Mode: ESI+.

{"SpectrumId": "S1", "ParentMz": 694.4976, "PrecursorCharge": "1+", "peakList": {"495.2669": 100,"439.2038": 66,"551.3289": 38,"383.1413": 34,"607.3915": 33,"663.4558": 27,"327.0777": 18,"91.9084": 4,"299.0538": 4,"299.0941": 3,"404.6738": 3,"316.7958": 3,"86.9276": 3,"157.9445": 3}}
Unknown. Retention time: 8.7 min.

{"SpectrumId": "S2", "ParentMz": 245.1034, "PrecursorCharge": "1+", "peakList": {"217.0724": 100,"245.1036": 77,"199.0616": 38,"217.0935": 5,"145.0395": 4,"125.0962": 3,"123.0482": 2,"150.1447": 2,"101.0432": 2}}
C12H13N4O2+; most likely C12H12N4O2 as [M+H]+. No structure assigned. (p = 0.93). Retention time: 3.5 min.
Assigned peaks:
- m/z 145.0395 C8H5N2O+
- m/z 199.0616 C10H7N4O+
- m/z 217.0724 C10H9N4O2+
- m/z 245.1036 C12H13N4O2+ precursor

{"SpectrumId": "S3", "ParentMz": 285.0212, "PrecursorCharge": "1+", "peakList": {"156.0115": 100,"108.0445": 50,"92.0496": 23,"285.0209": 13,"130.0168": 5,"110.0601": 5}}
Putatively Sulfachloropyridazine (C10H9ClN4O2S, [M+H]+): Nc1ccc(S(=O)(=O)Nc2ccc(Cl)nn2)cc1 A positional isomer or stereoisomer could give the same spectrum. Class: Benzene and substituted derivatives. Retention time: 2.9 min.
Assigned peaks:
- m/z 92.0496 C6H6N+
- m/z 108.0445 C6H6NO+
- m/z 110.0601 C6H8NO+
- m/z 130.0168 C4H5ClN3+
- m/z 156.0115 C6H6NO2S+
- m/z 285.0209 C10H10ClN4O2S+ precursor

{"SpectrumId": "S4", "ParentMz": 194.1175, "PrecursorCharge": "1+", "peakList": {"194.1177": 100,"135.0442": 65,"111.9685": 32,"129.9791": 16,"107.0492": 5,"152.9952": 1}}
Ion formula C11H16NO2+; adduct and structure open. (p = 1.00). Retention time: 9.8 min.
Ranked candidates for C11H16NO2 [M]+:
- (4-carboxyphenyl)methyl-trimethylazanium, C[N+](C)(C)Cc1ccc(C(=O)O)cc1: 32%
- other: 68%
Assigned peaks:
- m/z 107.0492 C7H7O+
- m/z 135.0442 C8H7O2+
- m/z 194.1177 C11H16NO2+ precursor

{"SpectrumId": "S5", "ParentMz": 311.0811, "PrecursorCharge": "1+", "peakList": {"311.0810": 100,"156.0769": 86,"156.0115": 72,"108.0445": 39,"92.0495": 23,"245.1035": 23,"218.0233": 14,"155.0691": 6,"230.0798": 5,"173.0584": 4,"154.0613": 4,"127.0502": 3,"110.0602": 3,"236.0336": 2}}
Neutral formula C12H14N4O4S ([M+H]+); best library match Sulfadimethoxine, SMILES N(c1cc(OC)nc(OC)n1)S(=O)(=O)c1ccc(N)cc1. Ambiguous: Sulfadoxine (COc1ncnc(NS(=O)(=O)c2ccc(N)cc2)c1OC) fits too. (Benzenoids > Benzene and substituted derivatives). Retention time: 3.5 min.
Assigned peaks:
- m/z 92.0495 C6H6N+
- m/z 108.0445 C6H6NO+
- m/z 110.0602 C6H8NO+
- m/z 127.0502 C5H7N2O2+
- m/z 154.0613 C6H8N3O2+
- m/z 156.0115 C6H6NO2S+
- m/z 156.0769 C6H10N3O2+
- m/z 218.0233 C6H8N3O4S+
- m/z 245.1035 C12H13N4O2+
- m/z 311.0810 C12H15N4O4S+ precursor

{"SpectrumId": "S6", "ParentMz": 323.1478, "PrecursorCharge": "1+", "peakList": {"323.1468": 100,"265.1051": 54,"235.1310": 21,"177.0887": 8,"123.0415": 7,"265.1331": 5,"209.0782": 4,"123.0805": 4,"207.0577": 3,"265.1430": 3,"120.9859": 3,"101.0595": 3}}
C15H24NaO6+; most likely C15H24O6 as [M+Na]+. No structure assigned. (p = 0.97). Retention time: 8.5 min.
Assigned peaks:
- m/z 101.0595 C5H9O2+
- m/z 123.0415 C5H8NaO2+
- m/z 123.0805 C8H11O+
- m/z 177.0887 C9H14NaO2+
- m/z 209.0782 C9H14NaO4+
- m/z 235.1310 C12H20NaO3+
- m/z 265.1051 C12H18NaO5+
- m/z 265.1430 C15H21O4+
- m/z 323.1468 C15H24NaO6+ precursor

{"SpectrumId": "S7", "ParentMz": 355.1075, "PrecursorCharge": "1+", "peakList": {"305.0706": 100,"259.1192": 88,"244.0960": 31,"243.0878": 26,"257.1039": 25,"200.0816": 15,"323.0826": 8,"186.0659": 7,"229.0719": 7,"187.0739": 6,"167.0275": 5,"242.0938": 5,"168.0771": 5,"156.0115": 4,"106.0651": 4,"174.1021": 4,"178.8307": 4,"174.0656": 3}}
C14H19N4O5S+; most likely C14H18N4O5S as [M+H]+. No structure assigned. (p = 0.96). Retention time: 3.9 min.
Assigned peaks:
- m/z 156.0115 C6H6NO2S+
- m/z 167.0275 C7H7N2OS+
- m/z 168.0771 C7H10N3O2+
- m/z 186.0659 C10H8N3O+
- m/z 200.0816 C11H10N3O+
- m/z 229.0719 C11H9N4O2+
- m/z 242.0938 C13H12N3O2+
- m/z 243.0878 C12H11N4O2+
- m/z 244.0960 C12H12N4O2+•
- m/z 257.1039 C13H13N4O2+
- m/z 259.1192 C13H15N4O2+
- m/z 305.0706 C13H13N4O3S+
- m/z 323.0826 C13H15N4O4S+

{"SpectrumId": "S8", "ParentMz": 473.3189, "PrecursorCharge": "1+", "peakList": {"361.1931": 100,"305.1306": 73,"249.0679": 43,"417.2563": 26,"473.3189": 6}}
C29H46O3P+; most likely C29H45O3P as [M+H]+. No structure assigned. Class: Benzene and substituted derivatives. (p = 0.92). Retention time: 8.3 min.
Ranked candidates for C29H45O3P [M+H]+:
- CC(C)(C)c1ccc(OP(C)(=O)Oc2ccc(C(C)(C)C)cc2C(C)(C)C)c(C(C)(C)C)c1: 25%
- bis(2,4-ditert-butylphenyl) methyl phosphite, COP(Oc1ccc(C(C)(C)C)cc1C(C)(C)C)Oc1ccc(C(C)(C)C)cc1C(C)(C)C: 14%
- Cc1cc(C(C)(C)C)c(OP(O)Oc2ccc(C(C)(C)C)cc2C(C)(C)C)c(C(C)(C)C)c1: 11%
- other: 50%
Assigned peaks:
- m/z 249.0679 C13H14O3P+
- m/z 305.1306 C17H22O3P+
- m/z 361.1931 C21H30O3P+
- m/z 417.2563 C25H38O3P+
- m/z 473.3189 C29H46O3P+ precursor

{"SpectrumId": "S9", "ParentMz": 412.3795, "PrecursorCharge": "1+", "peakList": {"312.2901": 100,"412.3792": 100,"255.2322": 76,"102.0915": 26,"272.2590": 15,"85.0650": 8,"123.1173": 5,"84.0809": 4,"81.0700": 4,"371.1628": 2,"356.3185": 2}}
C25H50NO3+; most likely C25H49NO3 as [M+H]+. No structure assigned. (p = 0.90). Retention time: 6.0 min.
Ranked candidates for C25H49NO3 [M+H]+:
- CCCCCCCCCCCCCC(=O)OCCN1C(C)(C)CC(O)CC1(C)C (in silico): 18%
- other: 82%
Assigned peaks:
- m/z 84.0809 C5H10N+
- m/z 85.0650 C5H9O+
- m/z 102.0915 C5H12NO+
- m/z 123.1173 C9H15+
- m/z 255.2322 C16H31O2+
- m/z 272.2590 C16H34NO2+
- m/z 312.2901 C19H38NO2+
- m/z 412.3792 C25H50NO3+ precursor

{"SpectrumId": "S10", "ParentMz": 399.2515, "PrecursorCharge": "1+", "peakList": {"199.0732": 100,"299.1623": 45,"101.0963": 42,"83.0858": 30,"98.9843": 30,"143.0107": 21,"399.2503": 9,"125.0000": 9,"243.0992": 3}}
[M+H]+ of Tri(butoxyethyl)phosphate (C18H39O7P); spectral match. CCCCOCCOP(=O)(OCCOCCCC)OCCOCCCC. Belongs to Organic acids and derivatives / Organic phosphoric acids and derivatives. Retention time: 6.1 min.
Assigned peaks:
- m/z 83.0858 C6H11+
- m/z 98.9843 H4O4P+
- m/z 101.0963 C6H13O+
- m/z 125.0000 C2H6O4P+
- m/z 143.0107 C2H8O5P+
- m/z 199.0732 C6H16O5P+
- m/z 243.0992 C8H20O6P+
- m/z 299.1623 C12H28O6P+
- m/z 399.2503 C18H40O7P+ precursor

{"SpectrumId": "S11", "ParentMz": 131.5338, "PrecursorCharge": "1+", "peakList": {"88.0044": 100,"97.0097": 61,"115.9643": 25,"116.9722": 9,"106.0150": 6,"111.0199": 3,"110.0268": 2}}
Not annotated. Retention time: 9.0 min.

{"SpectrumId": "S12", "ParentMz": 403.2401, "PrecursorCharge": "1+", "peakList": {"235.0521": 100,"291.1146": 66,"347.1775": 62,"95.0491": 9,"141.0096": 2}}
C24H36O3P+; most likely C24H35O3P as [M+H]+. No structure assigned. Class: Benzene and substituted derivatives. (p = 0.96). Retention time: 8.4 min.
Ranked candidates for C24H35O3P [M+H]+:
- CC(C)(C)c1ccc(OP(O)Oc2ccc(C(C)(C)C)cc2C(C)(C)C)cc1: 12%
- CC(C)(C)c1ccc(OP(O)Oc2ccccc2C(C)(C)C)c(C(C)(C)C)c1: 9%
- CCCCOP(Oc1ccc(C(C)(C)C)cc1)Oc1ccc(C(C)(C)C)cc1 (in silico): 4%
- other: 75%
Assigned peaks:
- m/z 235.0521 C12H12O3P+
- m/z 291.1146 C16H20O3P+
- m/z 347.1775 C20H28O3P+

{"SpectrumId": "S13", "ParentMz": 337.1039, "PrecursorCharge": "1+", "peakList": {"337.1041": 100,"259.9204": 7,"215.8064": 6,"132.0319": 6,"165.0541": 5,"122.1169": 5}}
Unknown. Retention time: 4.8 min.

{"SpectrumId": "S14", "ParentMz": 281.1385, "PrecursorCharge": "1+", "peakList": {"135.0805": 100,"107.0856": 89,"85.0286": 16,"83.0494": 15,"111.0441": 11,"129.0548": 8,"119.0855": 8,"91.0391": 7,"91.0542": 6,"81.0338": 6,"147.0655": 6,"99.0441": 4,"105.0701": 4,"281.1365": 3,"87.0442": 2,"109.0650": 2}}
Ion formula C15H21O5+; adduct and structure open. (p = 0.99). Retention time: 5.2 min.
Ranked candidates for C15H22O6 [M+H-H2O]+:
- Cc1ccc(C2OC(CO)C(O)C(C(O)CO)O2)cc1C: 9%
- Cc1ccc(C2OCC(O)C(C(O)C(O)CO)O2)c(C)c1: 5%
- other: 86%
Assigned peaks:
- m/z 81.0338 C5H5O+
- m/z 83.0494 C5H7O+
- m/z 85.0286 C4H5O2+
- m/z 91.0391 C3H7O3+
- m/z 91.0542 C7H7+
- m/z 99.0441 C5H7O2+
- m/z 107.0856 C8H11+
- m/z 111.0441 C6H7O2+
- m/z 119.0855 C9H11+
- m/z 129.0548 C6H9O3+
- m/z 135.0805 C9H11O+
- m/z 147.0655 C6H11O4+
- m/z 281.1365 C15H21O5+ precursor

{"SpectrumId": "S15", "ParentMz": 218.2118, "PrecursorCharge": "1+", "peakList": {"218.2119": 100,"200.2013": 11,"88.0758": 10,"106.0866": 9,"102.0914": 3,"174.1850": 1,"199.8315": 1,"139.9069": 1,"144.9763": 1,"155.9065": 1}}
Ion formula C12H28NO2+; adduct and structure open. (p = 1.00). Retention time: 3.2 min.
Assigned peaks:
- m/z 174.1850 C10H24NO+
- m/z 200.2013 C12H26NO+
- m/z 218.2119 C12H28NO2+ precursor

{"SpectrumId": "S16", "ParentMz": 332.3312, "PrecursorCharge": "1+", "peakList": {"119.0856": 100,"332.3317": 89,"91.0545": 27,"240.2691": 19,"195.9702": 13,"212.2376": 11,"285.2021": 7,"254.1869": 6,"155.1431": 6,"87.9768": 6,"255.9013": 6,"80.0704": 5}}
Ion formula C23H42N+; adduct and structure open. Class: Benzene and substituted derivatives. (p = 1.00). Retention time: 8.2 min.
Assigned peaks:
- m/z 91.0545 C7H7+
- m/z 119.0856 C9H11+
- m/z 212.2376 C14H30N+
- m/z 240.2691 C16H34N+
- m/z 332.3317 C23H42N+ precursor

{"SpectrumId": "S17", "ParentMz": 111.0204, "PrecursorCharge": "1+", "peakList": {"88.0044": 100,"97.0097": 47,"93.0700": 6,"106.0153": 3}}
Not annotated. Retention time: 8.7 min.

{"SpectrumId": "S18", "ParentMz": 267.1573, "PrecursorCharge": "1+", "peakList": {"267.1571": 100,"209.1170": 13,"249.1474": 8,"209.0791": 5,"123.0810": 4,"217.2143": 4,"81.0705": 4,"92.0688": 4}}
Ion formula C15H23O4+; adduct and structure open. Possibly formed in the source. (p = 0.95). Retention time: 5.6 min.
Assigned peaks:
- m/z 81.0705 C6H9+
- m/z 123.0810 C8H11O+
- m/z 209.1170 C12H17O3+
- m/z 249.1474 C15H21O3+
- m/z 267.1571 C15H23O4+ precursor

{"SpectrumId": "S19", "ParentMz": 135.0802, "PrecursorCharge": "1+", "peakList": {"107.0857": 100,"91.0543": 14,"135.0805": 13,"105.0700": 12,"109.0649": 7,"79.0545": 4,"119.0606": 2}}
Ion formula C9H11O+; adduct and structure open. Class: Benzene and substituted derivatives. (p = 1.00) May be an in-source fragment of S14. Retention time: 5.2 min.
Assigned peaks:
- m/z 91.0543 C7H7+
- m/z 105.0700 C8H9+
- m/z 107.0857 C8H11+
- m/z 109.0649 C7H9O+
- m/z 135.0805 C9H11O+ precursor

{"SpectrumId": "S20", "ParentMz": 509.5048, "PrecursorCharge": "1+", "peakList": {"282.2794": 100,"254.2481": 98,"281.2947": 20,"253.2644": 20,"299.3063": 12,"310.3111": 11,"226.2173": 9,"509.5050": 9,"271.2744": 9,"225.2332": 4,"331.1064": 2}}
C32H65N2O2+; most likely C32H64N2O2 as [M+H]+. No structure assigned. Class: Fatty Acyls. (p = 0.94). Retention time: 9.5 min.
Ranked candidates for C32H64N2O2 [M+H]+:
- N-[2-(tetradecanoylamino)ethyl]hexadecanamide, CCCCCCCCCCCCCCCC(=O)NCCNC(=O)CCCCCCCCCCCCC: 50%
- other: 50%
Assigned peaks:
- m/z 226.2173 C14H28NO+
- m/z 253.2644 C16H33N2+
- m/z 254.2481 C16H32NO+
- m/z 271.2744 C16H35N2O+
- m/z 281.2947 C18H37N2+
- m/z 282.2794 C18H36NO+
- m/z 299.3063 C18H39N2O+
- m/z 310.3111 C20H40NO+
- m/z 509.5050 C32H65N2O2+ precursor

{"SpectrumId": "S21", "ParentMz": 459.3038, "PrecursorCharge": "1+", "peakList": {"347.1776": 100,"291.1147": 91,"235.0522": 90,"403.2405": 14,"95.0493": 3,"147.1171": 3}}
Ion formula C28H44O3P+; adduct and structure open. Class: Benzene and substituted derivatives. (p = 0.98). Retention time: 8.3 min.
Assigned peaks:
- m/z 235.0522 C12H12O3P+
- m/z 291.1147 C16H20O3P+
- m/z 347.1776 C20H28O3P+
- m/z 403.2405 C24H36O3P+

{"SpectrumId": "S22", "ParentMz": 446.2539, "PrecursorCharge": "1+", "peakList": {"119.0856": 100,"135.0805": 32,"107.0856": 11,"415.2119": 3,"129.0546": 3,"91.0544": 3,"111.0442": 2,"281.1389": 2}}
C25H36NO6+; most likely C25H32O6 as [M+NH4]+. No structure assigned. (p = 0.90). Retention time: 5.2 min.
Ranked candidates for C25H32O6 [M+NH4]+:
- Cc1ccc(C2OC(C(O)CO)C3OC(c4ccc(C)c(C)c4)OC(C)C3O2)cc1C: 13%
- Cc1ccc(C2OC3COC(c4ccc(C(C)C)cc4)OC3C(C(O)CO)O2)cc1C: 9%
- Cc1ccc(C2OCC3OC(c4ccc(C(C)C)cc4)OC(C(O)CO)C3O2)cc1C: 5%
- other: 73%
Assigned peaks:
- m/z 107.0856 C8H11+
- m/z 119.0856 C9H11+
- m/z 135.0805 C9H11O+

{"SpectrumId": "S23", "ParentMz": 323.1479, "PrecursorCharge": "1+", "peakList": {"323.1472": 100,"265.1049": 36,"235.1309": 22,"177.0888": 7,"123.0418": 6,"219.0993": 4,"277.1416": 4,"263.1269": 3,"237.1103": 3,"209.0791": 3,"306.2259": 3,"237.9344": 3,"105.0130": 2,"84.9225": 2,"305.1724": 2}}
C15H24NaO6+; most likely C15H24O6 as [M+Na]+. No structure assigned. (p = 0.97). Retention time: 7.6 min.
Assigned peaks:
- m/z 123.0418 C5H8NaO2+
- m/z 177.0888 C9H14NaO2+
- m/z 209.0791 C9H14NaO4+
- m/z 219.0993 C11H16NaO3+
- m/z 235.1309 C12H20NaO3+
- m/z 237.1103 C11H18NaO4+
- m/z 265.1049 C12H18NaO5+
- m/z 277.1416 C14H22NaO4+
- m/z 323.1472 C15H24NaO6+ precursor

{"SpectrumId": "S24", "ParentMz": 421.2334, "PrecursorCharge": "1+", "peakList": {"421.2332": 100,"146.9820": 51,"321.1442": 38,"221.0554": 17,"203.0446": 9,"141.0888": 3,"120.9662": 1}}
C18H39NaO7P+; most likely C18H39O7P as [M+Na]+. No structure assigned. Class: Organic phosphoric acids and derivatives. (p = 1.00). Retention time: 6.1 min.
Ranked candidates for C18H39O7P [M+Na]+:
- Tri(butoxyethyl)phosphate, CCCCOCCOP(=O)(OCCOCCCC)OCCOCCCC: 17%
- other: 83%
Assigned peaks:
- m/z 141.0888 C6H14NaO2+
- m/z 146.9820 C2H5NaO4P+
- m/z 203.0446 C6H13NaO4P+
- m/z 221.0554 C6H15NaO5P+
- m/z 321.1442 C12H27NaO6P+
- m/z 421.2332 C18H39NaO7P+ precursor

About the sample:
Acquired on: Q Exactive
Run type: blank
Dataset: Homechem LCMS data
MassIVE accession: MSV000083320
